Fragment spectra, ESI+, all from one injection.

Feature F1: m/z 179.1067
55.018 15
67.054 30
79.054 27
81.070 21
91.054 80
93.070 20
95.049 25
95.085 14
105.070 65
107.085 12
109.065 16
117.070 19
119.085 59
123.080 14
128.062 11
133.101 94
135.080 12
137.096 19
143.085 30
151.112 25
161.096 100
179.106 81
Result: Ion formula C11H15O2+; adduct and structure open. (p = 1.00). RT = 422 s.
Peak assignments: 55.018: C3H3O+ | 67.054: C5H7+ | 79.054: C6H7+ | 81.070: C6H9+ (loss of C5H6O2) | 91.054: C7H7+ (loss of C4H8O2) | 93.070: C7H9+ (loss of C4H6O2) | 95.049: C6H7O+ (loss of C5H8O) | 95.085: C7H11+ (loss of C4H4O2) | 105.070: C8H9+ (loss of C3H6O2) | 107.085: C8H11+ (loss of C3H4O2) | 109.065: C7H9O+ (loss of C4H6O) | 117.070: C9H9+ (loss of C2H6O2) | 119.085: C9H11+ (loss of C2H4O2) | 123.080: C8H11O+ (loss of C3H4O) | 128.062: C10H8+• | 133.101: C10H13+ (loss of CH2O2) | 135.080: C9H11O+ (loss of C2H4O) | 137.096: C9H13O+ (loss of C2H2O) | 143.085: C11H11+ (loss of 2 H2O) | 151.112: C10H15O+ (loss of CO) | 161.096: C11H13O+ (loss of H2O) | 179.106: precursor

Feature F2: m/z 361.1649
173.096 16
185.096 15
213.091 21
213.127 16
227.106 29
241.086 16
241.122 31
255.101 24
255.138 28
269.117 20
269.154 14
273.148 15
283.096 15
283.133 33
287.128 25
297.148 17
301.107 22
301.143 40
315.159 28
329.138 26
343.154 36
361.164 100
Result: Ion formula C20H25O6+; adduct and structure open. May be an in-source fragment. (p = 1.00). RT = 423 s.
Peak assignments: 173.096: C12H13O+ | 185.096: C13H13O+ | 213.091: C14H13O2+ | 213.127: C15H17O+ | 227.106: C15H15O2+ | 241.086: C15H13O3+ | 241.122: C16H17O2+ | 255.101: C16H15O3+ | 255.138: C17H19O2+ | 269.117: C17H17O3+ (loss of C3H8O3) | 269.154: C18H21O2+ (loss of C2H4O4) | 273.148: C17H21O3+ (loss of C3H4O3) | 283.096: C17H15O4+ (loss of C3H10O2) | 283.133: C18H19O3+ (loss of C2H6O3) | 287.128: C17H19O4+ (loss of C3H6O2) | 297.148: C19H21O3+ (loss of CH2O2 + H2O) | 301.107: C17H17O5+ (loss of C3H8O) | 301.143: C18H21O4+ (loss of C2H4O2) | 315.159: C19H23O4+ (loss of CH2O2) | 329.138: C19H21O5+ (loss of CH4O) | 343.154: C20H23O5+ (loss of H2O) | 361.164: precursor

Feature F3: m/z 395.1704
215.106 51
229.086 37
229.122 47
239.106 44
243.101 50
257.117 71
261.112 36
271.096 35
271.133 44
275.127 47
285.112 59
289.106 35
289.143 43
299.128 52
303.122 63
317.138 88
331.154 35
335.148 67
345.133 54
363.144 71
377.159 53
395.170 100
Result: Likely formula C20H26O8 ([M+H]+, ion C20H27O8+). (p = 0.98). RT = 423 s.
Peak assignments: 215.106: C14H15O2+ | 229.086: C14H13O3+ | 229.122: C15H17O2+ | 243.101: C15H15O3+ | 257.117: C16H17O3+ | 261.112: C15H17O4+ | 271.133: C17H19O3+ | 275.127: C16H19O4+ | 285.112: C17H17O4+ | 289.106: C16H17O5+ | 289.143: C17H21O4+ | 299.128: C18H19O4+ (loss of C2H8O4) | 303.122: C17H19O5+ (loss of C3H8O3) | 317.138: C18H21O5+ (loss of C2H6O3) | 331.154: C19H23O5+ (loss of CH2O2 + H2O) | 335.148: C18H23O6+ (loss of C2H4O2) | 345.133: C19H21O6+ (loss of CH6O2) | 363.144: C19H23O7+ (loss of CH4O) | 377.159: C20H25O7+ (loss of H2O) | 395.170: precursor

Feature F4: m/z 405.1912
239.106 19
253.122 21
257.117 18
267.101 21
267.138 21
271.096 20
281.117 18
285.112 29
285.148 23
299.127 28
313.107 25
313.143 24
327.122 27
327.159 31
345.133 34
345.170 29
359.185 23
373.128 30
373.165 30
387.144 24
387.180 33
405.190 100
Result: Ion formula C22H29O7+; adduct and structure open. (p = 1.00). RT = 423 s.
Peak assignments: 239.106: C16H15O2+ | 253.122: C17H17O2+ | 257.117: C16H17O3+ | 267.138: C18H19O2+ | 271.096: C16H15O4+ | 285.112: C17H17O4+ | 285.148: C18H21O3+ | 299.127: C18H19O4+ | 313.143: C19H21O4+ (loss of C3H8O3) | 327.122: C19H19O5+ (loss of C3H10O2) | 327.159: C20H23O4+ (loss of C2H6O3) | 345.133: C19H21O6+ (loss of C3H8O) | 345.170: C20H25O5+ (loss of C2H4O2) | 359.185: C21H27O5+ (loss of CH2O2) | 373.165: C21H25O6+ (loss of CH4O) | 387.180: C22H27O6+ (loss of H2O) | 405.190: precursor

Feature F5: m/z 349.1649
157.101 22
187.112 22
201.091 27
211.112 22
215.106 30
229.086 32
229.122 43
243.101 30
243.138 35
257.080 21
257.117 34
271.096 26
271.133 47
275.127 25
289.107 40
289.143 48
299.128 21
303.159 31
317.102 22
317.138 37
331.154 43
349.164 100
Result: Ion formula C19H25O6+; adduct and structure open. (p = 1.00). RT = 423 s.
Peak assignments: 157.101: C12H13+ | 187.112: C13H15O+ | 201.091: C13H13O2+ | 211.112: C15H15O+ | 215.106: C14H15O2+ | 229.086: C14H13O3+ | 229.122: C15H17O2+ | 243.101: C15H15O3+ | 243.138: C16H19O2+ | 257.117: C16H17O3+ (loss of C3H8O3) | 271.096: C16H15O4+ (loss of C3H10O2) | 271.133: C17H19O3+ (loss of C2H6O3) | 275.127: C16H19O4+ (loss of C3H6O2) | 289.107: C16H17O5+ (loss of C3H8O) | 289.143: C17H21O4+ (loss of C2H4O2) | 299.128: C18H19O4+ (loss of CH6O2) | 303.159: C18H23O4+ (loss of CH2O2) | 317.138: C18H21O5+ (loss of CH4O) | 331.154: C19H23O5+ (loss of H2O) | 349.164: precursor

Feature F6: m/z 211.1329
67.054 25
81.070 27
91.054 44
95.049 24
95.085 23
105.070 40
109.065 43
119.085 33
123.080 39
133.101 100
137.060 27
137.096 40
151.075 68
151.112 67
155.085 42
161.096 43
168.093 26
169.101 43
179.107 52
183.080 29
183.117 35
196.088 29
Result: Ion formula C12H19O3+; adduct and structure open. (p = 1.00). RT = 424 s.
Peak assignments: 67.054: C5H7+ | 81.070: C6H9+ | 91.054: C7H7+ | 95.049: C6H7O+ | 95.085: C7H11+ | 105.070: C8H9+ | 109.065: C7H9O+ | 119.085: C9H11+ (loss of C3H8O3) | 123.080: C8H11O+ (loss of C4H8O2) | 133.101: C10H13+ (loss of C2H6O3) | 137.060: C8H9O2+ (loss of C4H10O) | 137.096: C9H13O+ (loss of C3H6O2) | 151.075: C9H11O2+ (loss of C3H8O) | 151.112: C10H15O+ (loss of C2H4O2) | 161.096: C11H13O+ (loss of CH6O2) | 179.107: C11H15O2+ (loss of CH4O)

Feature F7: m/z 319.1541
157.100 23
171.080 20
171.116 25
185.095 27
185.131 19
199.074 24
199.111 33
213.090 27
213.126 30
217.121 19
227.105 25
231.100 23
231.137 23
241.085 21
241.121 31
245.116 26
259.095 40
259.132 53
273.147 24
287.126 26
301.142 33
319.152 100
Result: Ion formula C18H23O5+; adduct and structure open. (p = 1.00). RT = 424 s.
Peak assignments: 157.100: C12H13+ | 171.080: C12H11O+ | 171.116: C13H15+ | 185.095: C13H13O+ | 185.131: C14H17+ | 199.074: C13H11O2+ | 199.111: C14H15O+ | 213.090: C14H13O2+ | 213.126: C15H17O+ | 217.121: C14H17O2+ | 227.105: C15H15O2+ (loss of C3H8O3) | 231.100: C14H15O3+ (loss of C4H8O2) | 231.137: C15H19O2+ (loss of C3H4O3) | 241.085: C15H13O3+ (loss of C3H10O2) | 241.121: C16H17O2+ (loss of C2H6O3) | 245.116: C15H17O3+ (loss of C3H6O2) | 259.095: C15H15O4+ (loss of C3H8O) | 259.132: C16H19O3+ (loss of C2H4O2) | 319.152: precursor

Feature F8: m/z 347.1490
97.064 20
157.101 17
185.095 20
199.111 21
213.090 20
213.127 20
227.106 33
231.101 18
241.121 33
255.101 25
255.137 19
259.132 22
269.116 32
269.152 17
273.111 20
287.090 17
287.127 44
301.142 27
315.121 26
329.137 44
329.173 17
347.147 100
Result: Ion formula C19H23O6+; adduct and structure open. (p = 1.00). RT = 424 s.
Peak assignments: 97.064: C6H9O+ | 157.101: C12H13+ | 185.095: C13H13O+ | 199.111: C14H15O+ | 213.090: C14H13O2+ | 213.127: C15H17O+ | 227.106: C15H15O2+ | 231.101: C14H15O3+ | 241.121: C16H17O2+ | 255.101: C16H15O3+ (loss of C3H8O3) | 255.137: C17H19O2+ (loss of C2H4O4) | 259.132: C16H19O3+ (loss of C3H4O3) | 269.116: C17H17O3+ (loss of C2H6O3) | 269.152: C18H21O2+ (loss of CH2O4) | 273.111: C16H17O4+ (loss of C3H6O2) | 287.090: C16H15O5+ (loss of C3H8O) | 287.127: C17H19O4+ (loss of C2H4O2) | 301.142: C18H21O4+ (loss of CH2O2) | 315.121: C18H19O5+ (loss of CH4O) | 329.137: C19H21O5+ (loss of H2O) | 347.147: precursor

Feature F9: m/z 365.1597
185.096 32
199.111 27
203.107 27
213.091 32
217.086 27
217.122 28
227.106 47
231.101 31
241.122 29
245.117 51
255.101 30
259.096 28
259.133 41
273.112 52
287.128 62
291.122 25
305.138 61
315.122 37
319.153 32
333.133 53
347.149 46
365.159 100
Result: Likely formula C19H24O7 ([M+H]+, ion C19H25O7+). (p = 0.87). RT = 425 s.
Peak assignments: 185.096: C13H13O+ | 199.111: C14H15O+ | 203.107: C13H15O2+ | 213.091: C14H13O2+ | 217.086: C13H13O3+ | 217.122: C14H17O2+ | 227.106: C15H15O2+ | 231.101: C14H15O3+ | 241.122: C16H17O2+ | 245.117: C15H17O3+ | 255.101: C16H15O3+ | 259.096: C15H15O4+ | 259.133: C16H19O3+ | 273.112: C16H17O4+ (loss of C3H8O3) | 287.128: C17H19O4+ (loss of C2H6O3) | 291.122: C16H19O5+ (loss of C3H6O2) | 305.138: C17H21O5+ (loss of C2H4O2) | 315.122: C18H19O5+ (loss of CH6O2) | 319.153: C18H23O5+ (loss of CH2O2) | 333.133: C18H21O6+ (loss of CH4O) | 347.149: C19H23O6+ (loss of H2O) | 365.159: precursor

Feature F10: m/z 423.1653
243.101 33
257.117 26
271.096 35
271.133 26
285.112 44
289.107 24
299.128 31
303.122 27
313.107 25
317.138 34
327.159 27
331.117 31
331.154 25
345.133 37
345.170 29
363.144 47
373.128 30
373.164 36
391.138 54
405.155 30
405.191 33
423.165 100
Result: Likely formula C21H26O9 ([M+H]+, ion C21H27O9+). (p = 0.75). RT = 425 s.
Peak assignments: 243.101: C15H15O3+ | 257.117: C16H17O3+ | 271.096: C16H15O4+ | 271.133: C17H19O3+ | 285.112: C17H17O4+ | 289.107: C16H17O5+ | 299.128: C18H19O4+ | 303.122: C17H19O5+ | 313.107: C18H17O5+ | 317.138: C18H21O5+ | 327.159: C20H23O4+ (loss of CH4O5) | 331.117: C18H19O6+ (loss of C3H8O3) | 331.154: C19H23O5+ (loss of C2H4O4) | 345.133: C19H21O6+ (loss of C2H6O3) | 345.170: C20H25O5+ (loss of CH2O4) | 363.144: C19H23O7+ (loss of C2H4O2) | 373.128: C20H21O7+ (loss of CH6O2) | 391.138: C20H23O8+ (loss of CH4O) | 405.155: C21H25O8+ (loss of H2O) | 423.165: precursor

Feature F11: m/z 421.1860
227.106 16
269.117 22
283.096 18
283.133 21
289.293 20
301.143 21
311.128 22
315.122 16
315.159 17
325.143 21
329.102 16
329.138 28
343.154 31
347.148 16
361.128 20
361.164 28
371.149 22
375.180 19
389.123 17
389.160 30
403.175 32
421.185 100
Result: Likely formula C22H28O8 ([M+H]+, ion C22H29O8+). (p = 0.89). RT = 426 s.
Peak assignments: 227.106: C15H15O2+ | 269.117: C17H17O3+ | 283.133: C18H19O3+ | 301.143: C18H21O4+ | 311.128: C19H19O4+ | 315.122: C18H19O5+ | 315.159: C19H23O4+ | 325.143: C20H21O4+ (loss of C2H8O4) | 329.138: C19H21O5+ (loss of C3H8O3) | 343.154: C20H23O5+ (loss of C2H6O3) | 347.148: C19H23O6+ (loss of C3H6O2) | 361.128: C19H21O7+ (loss of C3H8O) | 361.164: C20H25O6+ (loss of C2H4O2) | 371.149: C21H23O6+ (loss of CH6O2) | 375.180: C21H27O6+ (loss of CH2O2) | 389.160: C21H25O7+ (loss of CH4O) | 403.175: C22H27O7+ (loss of H2O) | 421.185: precursor

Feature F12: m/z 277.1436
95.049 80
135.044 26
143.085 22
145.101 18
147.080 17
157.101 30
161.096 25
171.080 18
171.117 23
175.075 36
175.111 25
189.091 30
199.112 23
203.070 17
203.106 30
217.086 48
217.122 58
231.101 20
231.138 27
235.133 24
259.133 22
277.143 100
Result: Ion formula C16H21O4+; adduct and structure open. (p = 1.00). RT = 426 s.
Peak assignments: 95.049: C6H7O+ | 135.044: C8H7O2+ | 143.085: C11H11+ | 145.101: C11H13+ | 147.080: C10H11O+ | 157.101: C12H13+ | 161.096: C11H13O+ | 171.080: C12H11O+ | 171.117: C13H15+ | 175.075: C11H11O2+ | 175.111: C12H15O+ | 189.091: C12H13O2+ (loss of C4H8O2) | 199.112: C14H15O+ (loss of C2H6O3) | 203.070: C12H11O3+ (loss of C4H10O) | 203.106: C13H15O2+ (loss of C3H6O2) | 217.086: C13H13O3+ (loss of C3H8O) | 217.122: C14H17O2+ (loss of C2H4O2) | 231.101: C14H15O3+ (loss of C2H6O) | 231.138: C15H19O2+ (loss of CH2O2) | 235.133: C14H19O3+ (loss of C2H2O) | 259.133: C16H19O3+ (loss of H2O) | 277.143: precursor

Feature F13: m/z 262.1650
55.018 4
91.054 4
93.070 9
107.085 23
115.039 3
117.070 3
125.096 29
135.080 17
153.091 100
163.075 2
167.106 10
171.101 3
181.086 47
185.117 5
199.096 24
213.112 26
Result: Ion formula C12H24NO5+; adduct and structure open. (p = 1.00). RT = 426 s.
Peak assignments: 55.018: C3H3O+ | 93.070: C7H9+ | 107.085: C8H11+ | 125.096: C8H13O+ | 135.080: C9H11O+ | 153.091: C9H13O2+ | 167.106: C10H15O2+ (loss of C2H9NO3) | 181.086: C10H13O3+ (loss of C2H11NO2) | 185.117: C10H17O3+ (loss of C2H7NO2) | 199.096: C10H15O4+ (loss of C2H9NO) | 213.112: C11H17O4+ (loss of CH7NO)

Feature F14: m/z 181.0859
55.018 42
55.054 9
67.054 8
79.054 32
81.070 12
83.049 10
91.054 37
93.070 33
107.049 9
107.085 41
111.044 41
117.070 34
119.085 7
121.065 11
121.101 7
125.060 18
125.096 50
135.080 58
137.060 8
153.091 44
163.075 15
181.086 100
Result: Ion formula C10H13O3+; adduct and structure open. (p = 1.00). RT = 427 s.
Peak assignments: 55.018: C3H3O+ | 55.054: C4H7+ | 67.054: C5H7+ | 79.054: C6H7+ | 81.070: C6H9+ | 83.049: C5H7O+ (loss of C5H6O2) | 91.054: C7H7+ (loss of C3H6O3) | 93.070: C7H9+ (loss of C3H4O3) | 107.049: C7H7O+ (loss of C3H6O2) | 107.085: C8H11+ (loss of C2H2O3) | 111.044: C6H7O2+ (loss of C4H6O) | 117.070: C9H9+ (loss of CH2O2 + H2O) | 119.085: C9H11+ (loss of CH2O3) | 121.065: C8H9O+ (loss of C2H4O2) | 125.060: C7H9O2+ (loss of C3H4O) | 125.096: C8H13O+ (loss of C2O2) | 135.080: C9H11O+ (loss of CH2O2) | 137.060: C8H9O2+ (loss of C2H4O) | 153.091: C9H13O2+ (loss of CO) | 163.075: C10H11O2+ (loss of H2O) | 181.086: precursor

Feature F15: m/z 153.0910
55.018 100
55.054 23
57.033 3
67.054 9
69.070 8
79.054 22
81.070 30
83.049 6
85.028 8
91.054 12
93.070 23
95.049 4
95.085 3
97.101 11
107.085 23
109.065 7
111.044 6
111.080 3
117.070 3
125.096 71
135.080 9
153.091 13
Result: Ion formula C9H13O2+; adduct and structure open. (p = 1.00). RT = 427 s.
Peak assignments: 55.018: C3H3O+ (loss of C6H10O) | 55.054: C4H7+ (loss of C5H6O2) | 67.054: C5H7+ (loss of C4H6O2) | 69.070: C5H9+ (loss of C4H4O2) | 79.054: C6H7+ (loss of C3H6O2) | 81.070: C6H9+ (loss of C3H4O2) | 83.049: C5H7O+ (loss of C4H6O) | 85.028: C4H5O2+ (loss of C5H8) | 91.054: C7H7+ (loss of C2H6O2) | 93.070: C7H9+ (loss of C2H4O2) | 95.049: C6H7O+ (loss of C3H6O) | 97.101: C7H13+ (loss of C2O2) | 107.085: C8H11+ (loss of CH2O2) | 109.065: C7H9O+ (loss of C2H4O) | 111.044: C6H7O2+ (loss of C3H6) | 125.096: C8H13O+ (loss of CO) | 135.080: C9H11O+ (loss of H2O) | 153.091: precursor

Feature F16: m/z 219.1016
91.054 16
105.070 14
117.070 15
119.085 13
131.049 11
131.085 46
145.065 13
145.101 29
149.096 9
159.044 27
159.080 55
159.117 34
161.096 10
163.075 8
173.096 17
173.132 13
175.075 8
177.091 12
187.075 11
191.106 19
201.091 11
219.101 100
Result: Ion formula C13H15O3+; adduct and structure open. (p = 1.00). RT = 428 s.
Peak assignments: 91.054: C7H7+ | 105.070: C8H9+ | 117.070: C9H9+ | 119.085: C9H11+ | 131.049: C9H7O+ (loss of C4H8O2) | 131.085: C10H11+ (loss of C3H4O3) | 145.065: C10H9O+ (loss of C3H6O2) | 145.101: C11H13+ (loss of C2H2O3) | 149.096: C10H13O+ (loss of C3H2O2) | 159.044: C10H7O2+ (loss of C3H8O) | 159.080: C11H11O+ (loss of C2H4O2) | 161.096: C11H13O+ (loss of C2H2O2) | 163.075: C10H11O2+ (loss of C3H4O) | 173.096: C12H13O+ (loss of CH2O2) | 175.075: C11H11O2+ (loss of C2H4O) | 177.091: C11H13O2+ (loss of C2H2O) | 187.075: C12H11O2+ (loss of CH4O) | 191.106: C12H15O2+ (loss of CO) | 201.091: C13H13O2+ (loss of H2O) | 219.101: precursor

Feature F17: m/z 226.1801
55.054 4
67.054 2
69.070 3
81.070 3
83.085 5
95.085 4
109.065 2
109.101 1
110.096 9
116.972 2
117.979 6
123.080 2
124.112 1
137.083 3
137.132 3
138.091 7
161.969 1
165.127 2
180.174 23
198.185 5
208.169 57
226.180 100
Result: Likely formula C13H23NO2 ([M+H]+, ion C13H24NO2+). (p = 0.85). RT = 428 s.
Peak assignments: 55.054: C4H7+ | 69.070: C5H9+ | 81.070: C6H9+ | 83.085: C6H11+ | 95.085: C7H11+ | 110.096: C7H12N+ | 137.132: C10H17+ (loss of C3H7NO2) | 138.091: C8H12NO+ (loss of C5H12O) | 180.174: C12H22N+ (loss of CH2O2) | 198.185: C12H24NO+ (loss of CO) | 208.169: C13H22NO+ (loss of H2O) | 226.180: precursor

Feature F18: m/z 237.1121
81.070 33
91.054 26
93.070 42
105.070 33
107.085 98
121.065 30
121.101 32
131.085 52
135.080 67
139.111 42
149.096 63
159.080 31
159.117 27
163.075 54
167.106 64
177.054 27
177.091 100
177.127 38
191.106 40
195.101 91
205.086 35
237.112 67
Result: Ion formula C13H17O4+; adduct and structure open. (p = 1.00). RT = 428 s.
Peak assignments: 81.070: C6H9+ | 91.054: C7H7+ | 93.070: C7H9+ | 105.070: C8H9+ | 107.085: C8H11+ | 121.065: C8H9O+ | 121.101: C9H13+ | 131.085: C10H11+ | 135.080: C9H11O+ | 139.111: C9H15O+ (loss of C4H2O3) | 149.096: C10H13O+ (loss of C3H4O3) | 159.080: C11H11O+ (loss of C2H6O3) | 159.117: C12H15+ (loss of CH2O4) | 163.075: C10H11O2+ (loss of C3H6O2) | 167.106: C10H15O2+ (loss of C3H2O2) | 177.054: C10H9O3+ (loss of C3H8O) | 177.091: C11H13O2+ (loss of C2H4O2) | 191.106: C12H15O2+ (loss of CH2O2) | 195.101: C11H15O3+ (loss of C2H2O) | 205.086: C12H13O3+ (loss of CH4O) | 237.112: precursor

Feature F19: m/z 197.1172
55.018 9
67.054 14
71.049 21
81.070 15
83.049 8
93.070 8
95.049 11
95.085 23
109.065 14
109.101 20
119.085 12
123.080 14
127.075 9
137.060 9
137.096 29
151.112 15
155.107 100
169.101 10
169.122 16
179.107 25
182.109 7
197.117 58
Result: Ion formula C11H17O3+; adduct and structure open. (p = 1.00). RT = 429 s.
Peak assignments: 55.018: C3H3O+ | 67.054: C5H7+ | 71.049: C4H7O+ | 81.070: C6H9+ | 83.049: C5H7O+ | 93.070: C7H9+ | 95.049: C6H7O+ | 95.085: C7H11+ | 109.065: C7H9O+ (loss of C4H8O2) | 109.101: C8H13+ (loss of C3H4O3) | 119.085: C9H11+ (loss of C2H6O3) | 123.080: C8H11O+ (loss of C3H6O2) | 127.075: C7H11O2+ (loss of C4H6O) | 137.060: C8H9O2+ (loss of C3H8O) | 137.096: C9H13O+ (loss of C2H4O2) | 151.112: C10H15O+ (loss of CH2O2) | 155.107: C9H15O2+ (loss of C2H2O) | 169.122: C10H17O2+ (loss of CO) | 179.107: C11H15O2+ (loss of H2O) | 197.117: precursor

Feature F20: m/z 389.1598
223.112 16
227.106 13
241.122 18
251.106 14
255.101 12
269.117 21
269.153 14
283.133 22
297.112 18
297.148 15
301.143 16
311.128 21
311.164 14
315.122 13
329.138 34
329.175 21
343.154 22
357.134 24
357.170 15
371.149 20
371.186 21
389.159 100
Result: Ion formula C21H25O7+; adduct and structure open. (p = 1.00). RT = 429 s.
Peak assignments: 223.112: C16H15O+ | 227.106: C15H15O2+ | 241.122: C16H17O2+ | 251.106: C17H15O2+ | 255.101: C16H15O3+ | 269.117: C17H17O3+ | 269.153: C18H21O2+ | 283.133: C18H19O3+ | 297.112: C18H17O4+ (loss of C3H8O3) | 297.148: C19H21O3+ (loss of C2H4O4) | 301.143: C18H21O4+ (loss of C3H4O3) | 311.128: C19H19O4+ (loss of C2H6O3) | 311.164: C20H23O3+ (loss of CH2O4) | 315.122: C18H19O5+ (loss of C3H6O2) | 329.138: C19H21O5+ (loss of C2H4O2) | 343.154: C20H23O5+ (loss of CH2O2) | 357.134: C20H21O6+ (loss of CH4O) | 371.149: C21H23O6+ (loss of H2O) | 389.159: precursor

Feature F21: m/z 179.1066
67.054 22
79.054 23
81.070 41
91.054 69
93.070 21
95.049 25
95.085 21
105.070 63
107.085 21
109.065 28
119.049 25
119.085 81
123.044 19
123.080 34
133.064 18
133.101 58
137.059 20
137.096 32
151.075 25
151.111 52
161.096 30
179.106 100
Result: Ion formula C11H15O2+; adduct and structure open. (p = 1.00). RT = 430 s.
Peak assignments: 67.054: C5H7+ | 79.054: C6H7+ | 81.070: C6H9+ (loss of C5H6O2) | 91.054: C7H7+ (loss of C4H8O2) | 93.070: C7H9+ (loss of C4H6O2) | 95.049: C6H7O+ (loss of C5H8O) | 95.085: C7H11+ (loss of C4H4O2) | 105.070: C8H9+ (loss of C3H6O2) | 107.085: C8H11+ (loss of C3H4O2) | 109.065: C7H9O+ (loss of C4H6O) | 119.049: C8H7O+ (loss of C3H8O) | 119.085: C9H11+ (loss of C2H4O2) | 123.044: C7H7O2+ (loss of C4H8) | 123.080: C8H11O+ (loss of C3H4O) | 133.064: C9H9O+ (loss of C2H6O) | 133.101: C10H13+ (loss of CH2O2) | 137.059: C8H9O2+ (loss of C3H6) | 137.096: C9H13O+ (loss of C2H2O) | 151.075: C9H11O2+ (loss of C2H4) | 151.111: C10H15O+ (loss of CO) | 161.096: C11H13O+ (loss of H2O) | 179.106: precursor

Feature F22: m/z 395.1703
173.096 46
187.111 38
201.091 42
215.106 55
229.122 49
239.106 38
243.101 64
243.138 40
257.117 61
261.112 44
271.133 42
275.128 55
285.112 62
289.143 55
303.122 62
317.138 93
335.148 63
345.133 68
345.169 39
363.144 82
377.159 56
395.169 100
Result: Likely formula C20H26O8 ([M+H]+, ion C20H27O8+). (p = 0.95). RT = 431 s.
Peak assignments: 173.096: C12H13O+ | 187.111: C13H15O+ | 201.091: C13H13O2+ | 215.106: C14H15O2+ | 229.122: C15H17O2+ | 243.101: C15H15O3+ | 243.138: C16H19O2+ | 257.117: C16H17O3+ | 261.112: C15H17O4+ | 271.133: C17H19O3+ | 275.128: C16H19O4+ | 285.112: C17H17O4+ | 289.143: C17H21O4+ | 303.122: C17H19O5+ (loss of C3H8O3) | 317.138: C18H21O5+ (loss of C2H6O3) | 335.148: C18H23O6+ (loss of C2H4O2) | 345.133: C19H21O6+ (loss of CH6O2) | 363.144: C19H23O7+ (loss of CH4O) | 377.159: C20H25O7+ (loss of H2O) | 395.169: precursor

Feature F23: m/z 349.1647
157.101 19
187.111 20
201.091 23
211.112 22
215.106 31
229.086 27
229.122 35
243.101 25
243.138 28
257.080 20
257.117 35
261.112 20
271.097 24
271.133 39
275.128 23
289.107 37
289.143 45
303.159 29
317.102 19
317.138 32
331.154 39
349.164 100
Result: Ion formula C19H25O6+; adduct and structure open. (p = 1.00). RT = 431 s.
Peak assignments: 157.101: C12H13+ | 187.111: C13H15O+ | 201.091: C13H13O2+ | 211.112: C15H15O+ | 215.106: C14H15O2+ | 229.086: C14H13O3+ | 229.122: C15H17O2+ | 243.101: C15H15O3+ | 243.138: C16H19O2+ | 257.117: C16H17O3+ (loss of C3H8O3) | 261.112: C15H17O4+ (loss of C4H8O2) | 271.097: C16H15O4+ (loss of C3H10O2) | 271.133: C17H19O3+ (loss of C2H6O3) | 275.128: C16H19O4+ (loss of C3H6O2) | 289.107: C16H17O5+ (loss of C3H8O) | 289.143: C17H21O4+ (loss of C2H4O2) | 303.159: C18H23O4+ (loss of CH2O2) | 317.138: C18H21O5+ (loss of CH4O) | 331.154: C19H23O5+ (loss of H2O) | 349.164: precursor

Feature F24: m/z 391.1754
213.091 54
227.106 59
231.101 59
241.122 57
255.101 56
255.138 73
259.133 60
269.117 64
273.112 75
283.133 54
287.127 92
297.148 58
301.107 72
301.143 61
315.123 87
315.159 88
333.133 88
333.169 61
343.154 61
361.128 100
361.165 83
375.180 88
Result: Ion formula C21H27O7+; adduct and structure open. (p = 0.98). RT = 431 s.
Peak assignments: 213.091: C14H13O2+ | 227.106: C15H15O2+ | 231.101: C14H15O3+ | 241.122: C16H17O2+ | 255.101: C16H15O3+ | 255.138: C17H19O2+ | 259.133: C16H19O3+ | 269.117: C17H17O3+ | 273.112: C16H17O4+ | 283.133: C18H19O3+ | 287.127: C17H19O4+ | 297.148: C19H21O3+ (loss of C2H6O4) | 301.107: C17H17O5+ (loss of C4H10O2) | 301.143: C18H21O4+ (loss of C3H6O3) | 315.123: C18H19O5+ (loss of C3H8O2) | 315.159: C19H23O4+ (loss of C2H4O3) | 333.133: C18H21O6+ (loss of C3H6O) | 333.169: C19H25O5+ (loss of C2H2O2) | 343.154: C20H23O5+ (loss of CH4O2) | 361.128: C19H21O7+ (loss of C2H6) | 361.165: C20H25O6+ (loss of CH2O)

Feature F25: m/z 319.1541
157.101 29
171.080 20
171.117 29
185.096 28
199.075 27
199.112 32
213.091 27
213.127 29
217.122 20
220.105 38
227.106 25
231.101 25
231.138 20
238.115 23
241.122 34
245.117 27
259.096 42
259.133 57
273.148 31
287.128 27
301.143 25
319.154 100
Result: Ion formula C18H23O5+; adduct and structure open. (p = 1.00). RT = 431 s.
Peak assignments: 157.101: C12H13+ | 171.080: C12H11O+ | 171.117: C13H15+ | 185.096: C13H13O+ | 199.075: C13H11O2+ | 199.112: C14H15O+ | 213.091: C14H13O2+ | 213.127: C15H17O+ | 217.122: C14H17O2+ | 227.106: C15H15O2+ (loss of C3H8O3) | 231.101: C14H15O3+ (loss of C4H8O2) | 231.138: C15H19O2+ (loss of C3H4O3) | 241.122: C16H17O2+ (loss of C2H6O3) | 245.117: C15H17O3+ (loss of C3H6O2) | 259.096: C15H15O4+ (loss of C3H8O) | 259.133: C16H19O3+ (loss of C2H4O2) | 273.148: C17H21O3+ (loss of CH2O2) | 287.128: C17H19O4+ (loss of CH4O) | 301.143: C18H21O4+ (loss of H2O) | 319.154: precursor

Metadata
Mass spectrometer: Orbitrap Fusion Lumos
Method: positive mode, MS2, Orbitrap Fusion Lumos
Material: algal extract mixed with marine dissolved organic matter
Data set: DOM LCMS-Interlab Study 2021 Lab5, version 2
